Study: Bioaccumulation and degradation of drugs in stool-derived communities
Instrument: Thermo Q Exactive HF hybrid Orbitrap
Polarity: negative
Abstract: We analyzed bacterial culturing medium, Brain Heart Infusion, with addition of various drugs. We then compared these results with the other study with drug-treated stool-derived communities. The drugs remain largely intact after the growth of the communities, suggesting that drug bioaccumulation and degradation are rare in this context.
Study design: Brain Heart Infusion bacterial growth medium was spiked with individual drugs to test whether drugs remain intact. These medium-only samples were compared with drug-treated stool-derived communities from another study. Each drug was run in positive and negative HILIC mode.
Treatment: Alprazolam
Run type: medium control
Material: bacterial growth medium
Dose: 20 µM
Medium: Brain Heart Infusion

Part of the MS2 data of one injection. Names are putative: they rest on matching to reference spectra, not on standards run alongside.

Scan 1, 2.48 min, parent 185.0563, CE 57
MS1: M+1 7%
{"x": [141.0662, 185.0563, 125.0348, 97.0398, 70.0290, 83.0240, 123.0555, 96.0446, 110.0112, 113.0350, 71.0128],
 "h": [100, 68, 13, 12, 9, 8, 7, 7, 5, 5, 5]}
Ion formula C7H9N2O4-; adduct and structure open. Likely class: Carboxylic acids and derivatives.
Peaks: m/z 70.0290 C3H4NO-; m/z 71.0128 C3H3O2-; m/z 83.0240 C3H3N2O-; m/z 96.0446 C5H6NO- (loss of C2H3NO3); m/z 97.0398 C4H5N2O- (loss of C3H4O3); m/z 113.0350 C4H5N2O2- (loss of C3H4O2); m/z 123.0555 C6H7N2O- (loss of CH2O3); m/z 125.0348 C5H5N2O2- (loss of C2H4O2); m/z 141.0662 C6H9N2O2- (loss of CO2); m/z 185.0563 C7H9N2O4- precursor

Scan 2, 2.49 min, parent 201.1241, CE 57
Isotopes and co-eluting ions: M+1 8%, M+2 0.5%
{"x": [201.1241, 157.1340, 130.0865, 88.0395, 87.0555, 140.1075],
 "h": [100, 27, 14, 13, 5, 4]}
Neutral formula C9H18N2O3 ([M-H]-); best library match Ala-Leu, SMILES CC(C)CC(NC(=O)C(C)N)C(=O)O. The isomer Ala-Ile (CCC(C)C(NC(=O)C(C)N)C(=O)O) fits about as well. Belongs to Organic acids and derivatives > Carboxylic acids and derivatives.
Peaks: m/z 87.0555 C3H7N2O-; m/z 130.0865 C6H12NO2- (loss of C3H5NO); m/z 140.1075 C8H14NO- (loss of CH3NO2); m/z 157.1340 C8H17N2O- (loss of CO2); m/z 201.1241 C9H17N2O3- precursor

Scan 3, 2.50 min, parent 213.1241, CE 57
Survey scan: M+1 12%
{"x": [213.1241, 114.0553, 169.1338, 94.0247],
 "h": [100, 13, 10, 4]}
Ion C10H17N2O3-, likely [M-H]- of C10H18N2O3; structure open.
Peaks: m/z 114.0553 C5H8NO2- (loss of C5H9NO); m/z 169.1338 C9H17N2O- (loss of CO2); m/z 213.1241 C10H17N2O3- precursor
Possible structures for C10H18N2O3 [M-H]- (probability): Valylproline, CC(C)C(N)C(=O)N1CCCC1C(=O)O (0.08); Dethiobiotin, CC1NC(=O)NC1CCCCCC(=O)O (0.03); other (0.89)

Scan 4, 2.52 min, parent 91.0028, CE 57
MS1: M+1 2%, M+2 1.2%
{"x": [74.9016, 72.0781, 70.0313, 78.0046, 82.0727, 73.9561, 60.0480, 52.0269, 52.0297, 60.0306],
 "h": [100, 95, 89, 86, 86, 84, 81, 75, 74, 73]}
No confident match or formula.

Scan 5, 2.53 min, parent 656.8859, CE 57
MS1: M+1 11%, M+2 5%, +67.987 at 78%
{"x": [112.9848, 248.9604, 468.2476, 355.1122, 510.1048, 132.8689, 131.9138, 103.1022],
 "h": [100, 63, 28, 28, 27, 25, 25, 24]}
Not annotated.
